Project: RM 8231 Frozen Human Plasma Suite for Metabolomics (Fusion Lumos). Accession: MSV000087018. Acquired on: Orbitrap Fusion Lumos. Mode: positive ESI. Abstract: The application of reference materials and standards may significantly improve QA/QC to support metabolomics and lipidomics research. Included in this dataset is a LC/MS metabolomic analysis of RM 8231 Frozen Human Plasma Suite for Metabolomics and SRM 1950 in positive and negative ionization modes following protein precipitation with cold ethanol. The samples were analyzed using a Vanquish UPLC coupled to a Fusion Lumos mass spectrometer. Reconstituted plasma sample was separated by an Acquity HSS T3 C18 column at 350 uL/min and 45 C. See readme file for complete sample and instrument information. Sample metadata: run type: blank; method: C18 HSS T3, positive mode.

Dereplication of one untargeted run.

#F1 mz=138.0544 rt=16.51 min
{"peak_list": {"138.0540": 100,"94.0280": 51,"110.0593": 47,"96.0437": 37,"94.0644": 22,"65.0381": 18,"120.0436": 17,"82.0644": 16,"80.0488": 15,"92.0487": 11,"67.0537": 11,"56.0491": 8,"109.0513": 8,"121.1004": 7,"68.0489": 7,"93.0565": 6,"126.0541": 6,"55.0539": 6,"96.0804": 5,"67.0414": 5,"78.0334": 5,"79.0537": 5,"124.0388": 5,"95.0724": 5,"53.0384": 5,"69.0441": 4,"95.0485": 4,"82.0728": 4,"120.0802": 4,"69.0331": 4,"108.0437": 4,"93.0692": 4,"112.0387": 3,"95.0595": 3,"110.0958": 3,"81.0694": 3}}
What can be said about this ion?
Composition C7H8NO2+; not identified further.
Fragment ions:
138.0540 C7H8NO2+ precursor
124.0388 C6H6NO2+
120.0436 C7H6NO+
112.0387 C5H6NO2+
110.0593 C6H8NO+
109.0513 C6H7NO+•
108.0437 C6H6NO+
96.0437 C5H6NO+
95.0485 C6H7O+
94.0644 C6H8N+
94.0280 C5H4NO+
93.0565 C6H7N+•
92.0487 C6H6N+
82.0644 C5H8N+
80.0488 C5H6N+
79.0537 C6H7+
78.0334 C5H4N+
69.0331 C4H5O+
68.0489 C4H6N+
67.0537 C5H7+
65.0381 C5H5+
56.0491 C3H6N+
55.0539 C4H7+
53.0384 C4H5+

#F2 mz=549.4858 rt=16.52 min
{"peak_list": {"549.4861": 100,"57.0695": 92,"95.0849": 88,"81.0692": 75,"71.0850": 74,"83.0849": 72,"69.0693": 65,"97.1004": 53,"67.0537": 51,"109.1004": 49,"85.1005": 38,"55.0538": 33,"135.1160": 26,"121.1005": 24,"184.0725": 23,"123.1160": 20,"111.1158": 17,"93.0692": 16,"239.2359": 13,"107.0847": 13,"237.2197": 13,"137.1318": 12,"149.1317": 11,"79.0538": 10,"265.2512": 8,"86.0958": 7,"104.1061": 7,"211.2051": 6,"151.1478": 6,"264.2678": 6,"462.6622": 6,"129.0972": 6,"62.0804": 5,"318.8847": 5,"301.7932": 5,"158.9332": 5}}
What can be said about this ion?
Composition C35H65O4+; not identified further. Class: Glycerolipids.
Fragment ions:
549.4861 C35H65O4+ precursor
265.2512 C18H33O+
239.2359 C16H31O+
237.2197 C16H29O+
211.2051 C14H27O+
184.0725 C9H12O4+•
151.1478 C11H19+
149.1317 C11H17+
137.1318 C10H17+
135.1160 C10H15+
123.1160 C9H15+
121.1005 C9H13+
111.1158 C8H15+
109.1004 C8H13+
107.0847 C8H11+
97.1004 C7H13+
95.0849 C7H11+
93.0692 C7H9+
85.1005 C6H13+
83.0849 C6H11+
81.0692 C6H9+
79.0538 C6H7+
71.0850 C5H11+
69.0693 C5H9+
67.0537 C5H7+
57.0695 C4H9+
55.0538 C4H7+

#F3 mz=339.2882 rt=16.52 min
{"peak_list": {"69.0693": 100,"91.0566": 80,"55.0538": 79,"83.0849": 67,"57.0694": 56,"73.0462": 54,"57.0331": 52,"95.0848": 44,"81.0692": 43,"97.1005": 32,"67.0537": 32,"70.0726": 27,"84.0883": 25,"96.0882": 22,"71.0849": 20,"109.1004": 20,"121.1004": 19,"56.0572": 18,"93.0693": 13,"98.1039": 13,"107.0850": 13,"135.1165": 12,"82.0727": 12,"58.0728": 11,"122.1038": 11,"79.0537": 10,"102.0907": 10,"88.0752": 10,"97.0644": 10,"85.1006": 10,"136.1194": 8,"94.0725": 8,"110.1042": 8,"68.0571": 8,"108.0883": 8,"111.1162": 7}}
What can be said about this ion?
C21H39O3+; most likely C21H40O4 as [M+H-H2O]+. No structure assigned. Class: Glycerolipids.
Fragment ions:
135.1165 C10H15+
121.1004 C9H13+
111.1162 C8H15+
109.1004 C8H13+
107.0850 C8H11+
97.1005 C7H13+
97.0644 C6H9O+
95.0848 C7H11+
93.0693 C7H9+
85.1006 C6H13+
83.0849 C6H11+
81.0692 C6H9+
79.0537 C6H7+
71.0849 C5H11+
69.0693 C5H9+
67.0537 C5H7+
57.0694 C4H9+
57.0331 C3H5O+
55.0538 C4H7+

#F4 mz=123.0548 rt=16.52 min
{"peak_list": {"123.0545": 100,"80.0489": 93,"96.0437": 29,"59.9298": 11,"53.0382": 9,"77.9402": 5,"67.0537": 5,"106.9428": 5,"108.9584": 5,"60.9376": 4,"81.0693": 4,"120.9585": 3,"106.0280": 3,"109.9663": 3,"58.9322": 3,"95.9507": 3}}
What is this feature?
Nicotinamide, NC(=O)c1cccnc1; C6H6N2O, [M+H]+. No standard was run. Class: Pyridines and derivatives.
Fragment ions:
123.0545 C6H7N2O+ precursor
96.0437 C5H6NO+
80.0489 C5H6N+
67.0537 C5H7+
53.0382 C4H5+
Structure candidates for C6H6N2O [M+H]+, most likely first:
Nicotinamide, NC(=O)c1cccnc1, p=97%
other, p=3%

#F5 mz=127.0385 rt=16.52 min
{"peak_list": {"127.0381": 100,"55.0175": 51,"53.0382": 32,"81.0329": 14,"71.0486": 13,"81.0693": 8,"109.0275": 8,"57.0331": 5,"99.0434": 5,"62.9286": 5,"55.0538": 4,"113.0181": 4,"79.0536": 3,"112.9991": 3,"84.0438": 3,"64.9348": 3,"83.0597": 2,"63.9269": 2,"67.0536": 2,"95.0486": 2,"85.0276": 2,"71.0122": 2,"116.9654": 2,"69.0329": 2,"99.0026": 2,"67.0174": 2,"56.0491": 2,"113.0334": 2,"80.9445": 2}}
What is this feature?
Composition C6H7O3+; not identified further.
Fragment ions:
127.0381 C6H7O3+ precursor
109.0275 C6H5O2+
99.0434 C5H7O2+
81.0329 C5H5O+
71.0486 C4H7O+
57.0331 C3H5O+
55.0538 C4H7+
55.0175 C3H3O+
53.0382 C4H5+

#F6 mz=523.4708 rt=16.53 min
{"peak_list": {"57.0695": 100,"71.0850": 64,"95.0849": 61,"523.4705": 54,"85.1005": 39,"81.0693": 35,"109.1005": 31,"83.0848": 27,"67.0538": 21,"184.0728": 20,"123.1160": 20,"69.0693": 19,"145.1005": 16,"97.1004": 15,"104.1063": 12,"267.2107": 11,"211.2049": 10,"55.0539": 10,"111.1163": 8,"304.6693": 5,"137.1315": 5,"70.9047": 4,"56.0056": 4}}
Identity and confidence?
C33H63O4+; most likely C33H64O5 as [M+H-H2O]+. No structure assigned. Class: Glycerolipids.
Fragment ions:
523.4705 C33H63O4+ precursor
211.2049 C14H27O+
145.1005 C11H13+
137.1315 C10H17+
123.1160 C9H15+
111.1163 C8H15+
109.1005 C8H13+
97.1004 C7H13+
95.0849 C7H11+
85.1005 C6H13+
83.0848 C6H11+
81.0693 C6H9+
71.0850 C5H11+
69.0693 C5H9+
67.0538 C5H7+
57.0695 C4H9+
55.0539 C4H7+

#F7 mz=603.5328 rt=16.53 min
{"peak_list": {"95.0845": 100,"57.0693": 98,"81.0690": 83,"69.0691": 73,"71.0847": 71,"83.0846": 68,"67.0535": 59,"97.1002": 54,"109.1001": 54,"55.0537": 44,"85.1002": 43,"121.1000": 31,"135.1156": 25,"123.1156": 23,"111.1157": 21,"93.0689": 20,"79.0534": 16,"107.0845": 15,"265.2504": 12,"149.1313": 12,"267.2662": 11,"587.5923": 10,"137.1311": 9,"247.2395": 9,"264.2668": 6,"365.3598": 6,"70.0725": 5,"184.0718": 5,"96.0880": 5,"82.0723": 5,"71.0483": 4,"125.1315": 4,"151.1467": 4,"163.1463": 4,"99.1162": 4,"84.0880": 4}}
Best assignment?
Composition C39H71O4+; not identified further. Class: Glycerolipids.
Fragment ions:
267.2662 C18H35O+
265.2504 C18H33O+
247.2395 C18H31+
163.1463 C12H19+
151.1467 C11H19+
149.1313 C11H17+
137.1311 C10H17+
135.1156 C10H15+
125.1315 C9H17+
123.1156 C9H15+
121.1000 C9H13+
111.1157 C8H15+
109.1001 C8H13+
107.0845 C8H11+
97.1002 C7H13+
95.0845 C7H11+
93.0689 C7H9+
85.1002 C6H13+
83.0846 C6H11+
81.0690 C6H9+
79.0534 C6H7+
71.0847 C5H11+
71.0483 C4H7O+
69.0691 C5H9+
67.0535 C5H7+
57.0693 C4H9+
55.0537 C4H7+

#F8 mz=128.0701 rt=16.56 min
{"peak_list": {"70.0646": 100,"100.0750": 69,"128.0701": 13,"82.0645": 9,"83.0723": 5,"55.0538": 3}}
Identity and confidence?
Composition C6H10NO2+; not identified further.
Fragment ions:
128.0701 C6H10NO2+ precursor
100.0750 C5H10NO+
82.0645 C5H8N+
70.0646 C4H8N+

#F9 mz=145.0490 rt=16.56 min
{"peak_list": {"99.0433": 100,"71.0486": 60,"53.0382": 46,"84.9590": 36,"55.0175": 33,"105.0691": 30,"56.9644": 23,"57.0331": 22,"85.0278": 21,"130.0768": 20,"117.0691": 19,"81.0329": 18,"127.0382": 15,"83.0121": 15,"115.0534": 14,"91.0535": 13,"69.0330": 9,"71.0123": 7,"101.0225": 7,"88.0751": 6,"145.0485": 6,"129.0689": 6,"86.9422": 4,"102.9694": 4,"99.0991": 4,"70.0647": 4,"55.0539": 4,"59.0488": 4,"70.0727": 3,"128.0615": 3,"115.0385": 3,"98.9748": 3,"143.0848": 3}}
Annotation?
Composition C6H9O4+; not identified further. May be an in-source fragment.
Fragment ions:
145.0485 C6H9O4+ precursor
127.0382 C6H7O3+
101.0225 C4H5O3+
99.0433 C5H7O2+
85.0278 C4H5O2+
83.0121 C4H3O2+
81.0329 C5H5O+
71.0486 C4H7O+
71.0123 C3H3O2+
69.0330 C4H5O+
57.0331 C3H5O+
55.0175 C3H3O+
53.0382 C4H5+

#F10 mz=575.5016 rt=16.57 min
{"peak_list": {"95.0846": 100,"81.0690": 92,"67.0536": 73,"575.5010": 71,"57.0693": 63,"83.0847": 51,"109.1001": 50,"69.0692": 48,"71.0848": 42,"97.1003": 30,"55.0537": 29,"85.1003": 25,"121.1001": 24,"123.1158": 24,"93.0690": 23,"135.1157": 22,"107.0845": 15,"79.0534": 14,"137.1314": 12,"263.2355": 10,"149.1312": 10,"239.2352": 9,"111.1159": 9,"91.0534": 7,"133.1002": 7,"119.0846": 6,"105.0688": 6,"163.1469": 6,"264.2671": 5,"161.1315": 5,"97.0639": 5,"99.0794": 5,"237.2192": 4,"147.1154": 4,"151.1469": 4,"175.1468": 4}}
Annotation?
C37H67O4+; most likely C37H68O5 as [M+H-H2O]+. No structure assigned. Class: Glycerolipids.
Fragment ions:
575.5010 C37H67O4+ precursor
263.2355 C18H31O+
239.2352 C16H31O+
237.2192 C16H29O+
163.1469 C12H19+
161.1315 C12H17+
149.1312 C11H17+
147.1154 C11H15+
137.1314 C10H17+
135.1157 C10H15+
133.1002 C10H13+
123.1158 C9H15+
121.1001 C9H13+
119.0846 C9H11+
111.1159 C8H15+
109.1001 C8H13+
107.0845 C8H11+
105.0688 C8H9+
99.0794 C6H11O+
97.1003 C7H13+
97.0639 C6H9O+
95.0846 C7H11+
93.0690 C7H9+
91.0534 C7H7+
85.1003 C6H13+
83.0847 C6H11+
81.0690 C6H9+
79.0534 C6H7+
71.0848 C5H11+
69.0692 C5H9+
67.0536 C5H7+
57.0693 C4H9+
55.0537 C4H7+

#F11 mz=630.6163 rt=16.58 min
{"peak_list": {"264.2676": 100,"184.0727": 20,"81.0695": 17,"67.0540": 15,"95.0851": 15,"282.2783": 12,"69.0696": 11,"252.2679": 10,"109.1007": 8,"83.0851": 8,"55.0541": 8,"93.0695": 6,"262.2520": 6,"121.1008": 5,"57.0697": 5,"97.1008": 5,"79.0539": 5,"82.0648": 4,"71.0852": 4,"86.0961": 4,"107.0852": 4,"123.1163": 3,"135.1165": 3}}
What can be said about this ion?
Head-group and chain ions give ceramide: Cer 18:1;O2/24:1, C42H81NO3, [M+H-H2O]+.
Fragment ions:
264.2676 C18H34N+
262.2520 C18H32N+
121.1008 C9H13+
109.1007 C8H13+
107.0852 C8H11+
97.1008 C7H13+
95.0851 C7H11+
93.0695 C7H9+
83.0851 C6H11+
82.0648 C5H8N+
81.0695 C6H9+
79.0539 C6H7+
71.0852 C5H11+
69.0696 C5H9+
67.0540 C5H7+
57.0697 C4H9+
55.0541 C4H7+

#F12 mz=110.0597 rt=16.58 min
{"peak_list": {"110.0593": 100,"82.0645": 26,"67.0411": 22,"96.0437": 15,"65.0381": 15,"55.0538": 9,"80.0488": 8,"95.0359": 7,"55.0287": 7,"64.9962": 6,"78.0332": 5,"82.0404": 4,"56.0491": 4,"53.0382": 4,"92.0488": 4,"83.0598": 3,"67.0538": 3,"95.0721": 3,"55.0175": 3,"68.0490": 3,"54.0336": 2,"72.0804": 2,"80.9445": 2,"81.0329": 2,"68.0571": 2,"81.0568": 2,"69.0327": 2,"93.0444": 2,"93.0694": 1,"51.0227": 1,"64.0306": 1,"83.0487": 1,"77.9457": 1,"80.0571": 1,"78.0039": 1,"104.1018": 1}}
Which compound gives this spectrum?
Composition C6H8NO+; not identified further.
Fragment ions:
110.0593 C6H8NO+ precursor
96.0437 C5H6NO+
95.0359 C5H5NO+•
92.0488 C6H6N+
83.0487 C5H7O+
82.0645 C5H8N+
81.0329 C5H5O+
80.0488 C5H6N+
78.0332 C5H4N+
69.0327 C4H5O+
68.0490 C4H6N+
67.0538 C5H7+
65.0381 C5H5+
56.0491 C3H6N+
55.0538 C4H7+
55.0175 C3H3O+
54.0336 C3H4N+
53.0382 C4H5+
51.0227 C4H3+

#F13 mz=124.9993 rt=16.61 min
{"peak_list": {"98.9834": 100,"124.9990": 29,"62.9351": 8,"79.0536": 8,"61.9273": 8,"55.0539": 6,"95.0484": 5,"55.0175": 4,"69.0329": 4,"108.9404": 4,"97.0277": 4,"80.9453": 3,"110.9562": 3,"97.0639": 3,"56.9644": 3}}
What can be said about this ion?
Composition C2H6O4P+; not identified further. May be an in-source fragment.
Fragment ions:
124.9990 C2H6O4P+ precursor
98.9834 H4O4P+

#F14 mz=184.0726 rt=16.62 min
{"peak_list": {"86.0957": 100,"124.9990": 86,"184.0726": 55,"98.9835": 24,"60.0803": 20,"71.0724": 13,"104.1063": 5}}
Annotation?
Composition C5H15NO4P+; not identified further. May be an in-source fragment.
Fragment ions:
184.0726 C5H15NO4P+ precursor
124.9990 C2H6O4P+
104.1063 C5H14NO+
98.9835 H4O4P+
86.0957 C5H12N+
60.0803 C3H10N+

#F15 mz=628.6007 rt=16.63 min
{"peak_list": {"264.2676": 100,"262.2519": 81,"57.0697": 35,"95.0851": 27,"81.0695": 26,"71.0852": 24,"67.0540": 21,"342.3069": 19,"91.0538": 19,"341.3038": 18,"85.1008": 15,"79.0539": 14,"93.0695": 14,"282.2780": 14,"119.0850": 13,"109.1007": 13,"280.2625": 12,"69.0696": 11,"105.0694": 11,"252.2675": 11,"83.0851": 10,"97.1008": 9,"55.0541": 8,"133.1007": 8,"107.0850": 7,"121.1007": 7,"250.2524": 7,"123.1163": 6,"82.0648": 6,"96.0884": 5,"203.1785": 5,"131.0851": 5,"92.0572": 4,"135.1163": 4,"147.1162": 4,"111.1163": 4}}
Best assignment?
Fragments are those of a ceramide. Mass fits Cer 42:3;O2, C42H79NO3, as [M+H-H2O]+.
Fragment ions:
282.2780 C18H36NO+
280.2625 C18H34NO+
264.2676 C18H34N+
262.2519 C18H32N+
252.2675 C17H34N+
203.1785 C15H23+
133.1007 C10H13+
131.0851 C10H11+
123.1163 C9H15+
121.1007 C9H13+
119.0850 C9H11+
109.1007 C8H13+
107.0850 C8H11+
105.0694 C8H9+
97.1008 C7H13+
95.0851 C7H11+
93.0695 C7H9+
91.0538 C7H7+
85.1008 C6H13+
83.0851 C6H11+
82.0648 C5H8N+
81.0695 C6H9+
79.0539 C6H7+
71.0852 C5H11+
69.0696 C5H9+
67.0540 C5H7+
57.0697 C4H9+
55.0541 C4H7+

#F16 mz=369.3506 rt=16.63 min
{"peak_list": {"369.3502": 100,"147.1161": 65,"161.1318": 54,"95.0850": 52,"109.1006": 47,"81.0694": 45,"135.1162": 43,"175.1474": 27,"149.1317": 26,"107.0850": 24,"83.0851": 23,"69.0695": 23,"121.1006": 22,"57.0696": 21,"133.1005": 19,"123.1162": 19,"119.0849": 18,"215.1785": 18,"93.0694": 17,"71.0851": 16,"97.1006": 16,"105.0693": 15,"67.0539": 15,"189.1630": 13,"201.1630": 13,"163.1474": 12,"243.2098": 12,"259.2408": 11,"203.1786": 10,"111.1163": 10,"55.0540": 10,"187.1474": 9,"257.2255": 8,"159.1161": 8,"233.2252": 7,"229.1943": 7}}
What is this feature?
Composition C27H45+; not identified further. Class: Steroids and steroid derivatives.
Fragment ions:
369.3502 C27H45+ precursor
259.2408 C19H31+
257.2255 C19H29+
243.2098 C18H27+
233.2252 C17H29+
229.1943 C17H25+
215.1785 C16H23+
203.1786 C15H23+
201.1630 C15H21+
189.1630 C14H21+
187.1474 C14H19+
175.1474 C13H19+
163.1474 C12H19+
161.1318 C12H17+
159.1161 C12H15+
149.1317 C11H17+
147.1161 C11H15+
135.1162 C10H15+
133.1005 C10H13+
123.1162 C9H15+
121.1006 C9H13+
119.0849 C9H11+
111.1163 C8H15+
109.1006 C8H13+
107.0850 C8H11+
105.0693 C8H9+
97.1006 C7H13+
95.0850 C7H11+
93.0694 C7H9+
83.0851 C6H11+
81.0694 C6H9+
71.0851 C5H11+
69.0695 C5H9+
67.0539 C5H7+
57.0696 C4H9+
55.0540 C4H7+

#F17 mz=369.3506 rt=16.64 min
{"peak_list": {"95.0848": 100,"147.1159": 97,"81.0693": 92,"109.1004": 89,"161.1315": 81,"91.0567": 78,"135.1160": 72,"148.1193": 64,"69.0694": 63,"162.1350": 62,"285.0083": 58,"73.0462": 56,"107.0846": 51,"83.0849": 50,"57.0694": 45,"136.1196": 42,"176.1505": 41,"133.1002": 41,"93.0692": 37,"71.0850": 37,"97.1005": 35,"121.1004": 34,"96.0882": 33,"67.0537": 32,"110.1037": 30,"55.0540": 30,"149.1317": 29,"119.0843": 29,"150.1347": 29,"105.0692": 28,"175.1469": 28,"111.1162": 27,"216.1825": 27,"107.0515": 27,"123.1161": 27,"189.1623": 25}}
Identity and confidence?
Composition C27H45+; not identified further. Class: Steroids and steroid derivatives.
Fragment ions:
189.1623 C14H21+
175.1469 C13H19+
161.1315 C12H17+
149.1317 C11H17+
147.1159 C11H15+
135.1160 C10H15+
133.1002 C10H13+
123.1161 C9H15+
121.1004 C9H13+
119.0843 C9H11+
111.1162 C8H15+
109.1004 C8H13+
107.0846 C8H11+
105.0692 C8H9+
97.1005 C7H13+
95.0848 C7H11+
93.0692 C7H9+
83.0849 C6H11+
81.0693 C6H9+
71.0850 C5H11+
69.0694 C5H9+
67.0537 C5H7+
57.0694 C4H9+
55.0540 C4H7+

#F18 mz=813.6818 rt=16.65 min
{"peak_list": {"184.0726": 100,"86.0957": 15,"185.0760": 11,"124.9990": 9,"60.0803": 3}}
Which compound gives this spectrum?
Fragments are those of a sphingomyelin. Mass fits SM 42:2;O2, C47H93N2O6P, as [M+H]+.
Fragment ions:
184.0726 C5H15NO4P+
124.9990 C2H6O4P+
86.0957 C5H12N+
